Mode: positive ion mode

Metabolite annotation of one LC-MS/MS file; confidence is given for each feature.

Spectrum(spectrum="F1", precursor_mz=245.1379, z="1+", retention_time_s=148, masses=[79.0590, 86.0925, 87.0289, 105.0670, 116.0715, 117.0679, 119.0855, 121.1007, 122.1052, 129.0603, 131.0860, 135.1110, 145.0993, 146.1046, 149.0948, 155.0804, 157.1067, 163.1098, 164.1141, 181.1203, 186.1154, 191.1061, 192.1126, 201.1415, 202.1117, 208.1054, 209.0135, 209.0940, 209.1171, 210.1162, 216.0690, 218.0802, 227.1275, 228.0949, 228.1265, 241.0389], heights=[4, 7, 4, 3, 4, 5, 9, 100, 7, 4, 11, 11, 15, 7, 5, 4, 5, 27, 8, 30, 5, 50, 10, 4, 8, 4, 4, 5, 17, 8, 4, 6, 16, 3, 4, 3], ann=["", "", "", "", "", "", "C9H11+", "C9H13+", "", "", "C10H11+", "", "", "", "C10H13O+", "", "", "", "", "", "", "C12H15O2+", "", "", "", "", "", "", "C12H17O3+", "", "", "", "C12H19O4+", "", "", ""])
Composition C12H21O5+; not identified further. Another ion of the same compound would help confirm this.

Spectrum(spectrum="F2", precursor_mz=205.1308, z="1+", retention_time_s=168, masses=[134.0791, 178.1194, 179.1231, 196.1299, 197.1354, 205.1308], heights=[1, 37, 5, 4, 1, 100], ann=["", "C9H17NNaO+", "", "", "", "precursor"])
Composition C10H18N2NaO+; not identified further.

Spectrum(spectrum="F3", precursor_mz=611.3440, z="1+", retention_time_s=168, masses=[120.0787, 126.0898, 139.0903, 148.0780, 164.0761, 168.1035, 179.0910, 180.0993, 181.0485, 194.0811, 196.0977, 211.1222, 223.1243, 224.1272, 225.1395, 231.1127, 259.1454, 261.1370, 270.1344, 285.1623, 287.1305, 301.1564, 321.1837, 343.1655, 344.1700, 345.1769, 429.1586, 468.2488, 469.2553, 470.2539, 593.3349, 594.3329, 595.3422, 608.3331, 609.2839, 611.3435], heights=[21, 7, 8, 11, 7, 7, 7, 18, 8, 12, 10, 29, 7, 10, 11, 11, 8, 7, 15, 21, 7, 18, 11, 27, 68, 15, 7, 100, 26, 7, 100, 20, 10, 7, 8, 56], ann=["", "", "", "", "", "", "C7H15O5+", "", "C9H9O4+", "C10H12NO3+", "", "C14H15N2+", "", "C12H18NO3+", "", "C13H15N2O2+", "", "C18H17N2+", "C13H20NO5+", "C22H21+", "", "C20H19N3+•", "C22H25O2+", "C19H23N2O4+", "C16H26NO7+", "C14H25N4O6+", "", "C26H34N3O5+", "", "", "C33H45N4O6+", "", "", "", "", "precursor"])
C33H47N4O7+; most likely C33H46N4O7 as [M+H]+. No structure assigned. Likely class: Tetrapyrroles and derivatives.

Spectrum(spectrum="F4", precursor_mz=192.1380, z="1+", retention_time_s=196, masses=[91.0539, 100.0762, 119.0487, 120.0524, 192.1378], heights=[2, 2, 26, 2, 100], ann=["C7H7+", "C5H10NO+", "C8H7O+", "", "precursor"])
Composition C12H18NO+; not identified further. Likely class: Benzene and substituted derivatives.

Spectrum(spectrum="F5", precursor_mz=421.3304, z="1+", retention_time_s=204, masses=[109.0961, 111.0831, 119.0838, 121.1063, 129.0854, 133.1041, 135.1161, 141.0952, 145.1021, 157.0992, 159.1130, 163.1494, 169.1042, 171.1190, 173.1323, 189.1614, 191.1815, 196.1169, 197.1314, 213.1639, 215.1784, 216.1781, 225.1637, 227.1786, 230.1994, 239.1819, 249.1798, 293.2200, 349.2898, 350.2902, 368.2879, 385.3106, 386.3175, 403.3214, 419.2480, 421.3268], heights=[5, 5, 10, 4, 8, 4, 6, 4, 9, 6, 9, 6, 6, 6, 4, 6, 4, 4, 9, 8, 4, 5, 6, 8, 8, 6, 6, 4, 10, 6, 4, 100, 18, 29, 6, 4], ann=["", "", "", "", "", "", "C10H15+", "", "", "", "", "", "", "", "C13H17+", "", "", "", "C15H17+", "C16H21+", "C16H23+", "", "C17H21+", "C17H23+", "", "", "", "", "C26H37+", "", "", "C26H41O2+", "C26H42O2+•", "C26H43O3+", "", "precursor"])
Composition C26H45O4+; not identified further. Likely class: Steroids and steroid derivatives.
Candidates for C26H44O4 [M+H]+, with the chance of each: 0.26 Obeticholic acid, CCC1C(O)C2C3CCC(C(C)CCC(=O)O)C3(C)CCC2C2(C)CCC(O)CC12; 0.13 COC(=O)CCC(C)C1CCC2C3C(CCC12C)C1(C)CCC(O)CC1CC3(C)O; 0.12 CCC1(O)CC2CC(O)CCC2(C)C2CCC3(C)C(C(C)CCC(=O)O)CCC3C21; 0.10 CCOC(=O)CCC(C)C1CCC2C3C(O)CC4CC(O)CCC4(C)C3CCC12C; 0.39 something else

Spectrum(spectrum="F6", precursor_mz=435.3473, z="1+", retention_time_s=214, masses=[79.0542, 91.0539, 93.0700, 107.0831, 109.0959, 117.0723, 118.0687, 131.0013, 131.0825, 133.1030, 145.0966, 147.1168, 157.0991, 159.1182, 171.1124, 173.1302, 185.1391, 189.1620, 191.1481, 201.1603, 227.1734, 239.1477, 239.1824, 255.1486, 311.2403, 340.1924, 366.1649, 380.3157, 381.3036, 397.3232, 399.3268, 400.2831, 400.3293, 415.3320, 417.3391, 418.3417], heights=[5, 9, 10, 13, 5, 9, 5, 9, 10, 11, 10, 10, 9, 11, 10, 8, 7, 7, 6, 9, 7, 7, 10, 5, 6, 5, 6, 6, 10, 6, 100, 9, 27, 13, 21, 11], ann=["C6H7+", "C7H7+", "C7H9+", "", "", "", "", "", "", "", "", "C11H15+", "", "", "", "", "", "", "", "", "", "", "", "", "", "", "", "", "", "", "C27H43O2+", "", "", "", "", "C27H46O3+•"])
Composition C27H47O4+; not identified further. Likely class: Steroids and steroid derivatives.

Spectrum(spectrum="F7", precursor_mz=450.3213, z="1+", retention_time_s=218, masses=[76.0378, 81.0689, 105.0700, 107.0855, 119.0853, 121.1001, 133.1009, 159.1178, 161.1330, 189.1622, 199.1489, 215.1770, 245.1911, 307.2448, 321.2569, 325.2532, 339.2672, 343.2581, 414.3005, 415.3047, 416.3066, 416.3349, 432.3119], heights=[2, 2, 2, 2, 3, 2, 4, 2, 2, 2, 3, 4, 2, 3, 6, 6, 14, 3, 100, 19, 2, 2, 2], ann=["", "", "", "", "", "", "", "", "", "", "", "", "", "", "C24H33+", "C23H33O+", "C24H35O+", "", "C26H40NO3+", "", "", "", ""])
[M+H]+ of C26H43NO5: Glycoursodeoxycholic acid, CC(CCC(=O)NCC(=O)O)C1CCC2C3C(O)CC4CC(O)CCC4(C)C3CCC12C, or an isomer much like it. Likely class: Steroids and steroid derivatives.

Spectrum(spectrum="F8", precursor_mz=285.2425, z="1+", retention_time_s=241, masses=[76.9925, 79.0550, 81.0698, 83.0870, 93.0695, 95.0855, 96.0874, 97.0620, 97.0987, 101.0595, 102.0543, 105.0685, 107.0849, 108.0873, 109.0827, 109.1014, 111.0807, 119.0819, 121.0988, 123.1156, 135.1163, 136.1213, 147.1123, 149.1320, 161.1287, 163.1513, 167.0832, 189.1592, 193.1928, 204.0196, 249.2164, 252.1454, 267.2257, 275.1472, 275.8624, 276.0846], heights=[6, 23, 100, 12, 57, 72, 21, 13, 6, 9, 5, 9, 35, 6, 6, 34, 10, 6, 29, 12, 57, 14, 7, 23, 6, 7, 6, 13, 6, 7, 16, 7, 8, 6, 8, 8], ann=["", "C6H7+", "C6H9+", "", "C7H9+", "C7H11+", "", "", "", "C5H9O2+", "", "", "C8H11+", "", "", "C8H13+", "C7H11O+", "", "", "C9H15+", "C10H15+", "", "", "C11H17+", "", "", "", "", "", "", "", "", "", "", "", ""])
Composition C17H33O3+; not identified further.

Spectrum(spectrum="F9", precursor_mz=415.3196, z="1+", retention_time_s=258, masses=[107.0858, 117.0687, 119.0848, 145.1016, 147.1172, 149.1336, 157.1005, 159.1169, 161.1340, 171.1087, 175.1475, 187.1471, 199.1452, 213.1641, 214.1702, 227.1749, 239.1819, 241.1952, 253.1855, 255.2050, 281.2310, 287.1997, 289.2196, 301.2115, 379.3032, 395.2942, 396.3010, 397.3091, 398.3115, 399.3187, 413.2999, 415.3187], heights=[5, 2, 2, 3, 4, 2, 4, 7, 3, 2, 3, 2, 5, 3, 2, 4, 3, 2, 2, 2, 3, 4, 3, 2, 4, 21, 4, 100, 22, 4, 7, 19], ann=["C8H11+", "", "", "", "", "", "C12H13+", "C12H15+", "", "", "", "", "", "", "", "", "", "", "", "", "", "C19H27O2+", "", "", "", "", "", "C27H41O2+", "", "", "", "precursor"])
Composition C27H43O3+; not identified further. Likely class: Steroids and steroid derivatives.

Spectrum(spectrum="F10", precursor_mz=309.2421, z="1+", retention_time_s=280, masses=[79.0542, 81.0700, 82.0748, 83.0862, 84.0858, 91.0514, 93.0694, 95.0844, 96.0829, 97.1004, 105.0677, 107.0863, 109.0994, 116.9891, 119.0839, 121.1005, 132.1299, 133.1080, 135.1160, 147.1228, 149.1334, 149.9640, 150.1314, 161.1341, 163.1450, 175.1446, 181.1557, 199.0389, 224.1367, 231.2076, 249.2194, 250.2303, 267.2316, 268.2385, 307.1909, 309.2428], heights=[31, 62, 9, 12, 8, 10, 38, 100, 13, 13, 9, 34, 22, 9, 19, 39, 8, 9, 44, 9, 14, 8, 11, 13, 11, 8, 11, 8, 8, 54, 82, 12, 38, 12, 9, 64], ann=["C6H7+", "C6H9+", "", "C6H11+", "", "", "C7H9+", "C7H11+", "", "C7H13+", "", "C8H11+", "", "", "", "C9H13+", "", "", "C10H15+", "", "", "", "", "", "", "", "", "", "", "", "C17H29O+", "", "C17H31O2+", "", "", ""])
Composition C19H33O3+; not identified further.

Spectrum(spectrum="F11", precursor_mz=269.2473, z="1+", retention_time_s=282, masses=[81.0709, 87.0431, 90.0536, 95.0841, 96.0810, 97.0622, 97.0971, 107.0863, 109.1002, 111.0792, 112.0855, 121.0987, 135.1155, 136.1187, 137.1320, 141.1639, 151.1653, 155.1439, 177.1678, 179.1281, 179.1829, 189.1089, 193.1947, 207.2116, 209.1930, 232.1254, 233.2267, 234.2319, 237.0172, 238.0909, 242.1956, 248.0270, 251.2364, 252.2443, 267.2366, 269.2472], heights=[18, 7, 8, 23, 7, 16, 11, 14, 47, 7, 8, 23, 11, 10, 8, 10, 8, 7, 7, 7, 7, 10, 12, 14, 8, 7, 96, 7, 7, 8, 7, 7, 31, 12, 11, 100], ann=["", "C4H7O2+", "", "", "", "", "", "", "C8H13+", "C7H11O+", "", "", "", "", "C10H17+", "C10H21+", "", "", "", "", "", "", "C14H25+", "", "", "", "C17H29+", "", "", "", "", "", "C17H31O+", "", "", "precursor"])
Composition C17H33O2+; not identified further.
Candidates for C17H32O2 [M+H]+, with the chance of each: 0.17 5-tridecyloxolan-2-one, CCCCCCCCCCCCCC1CCC(=O)O1; 0.83 something else
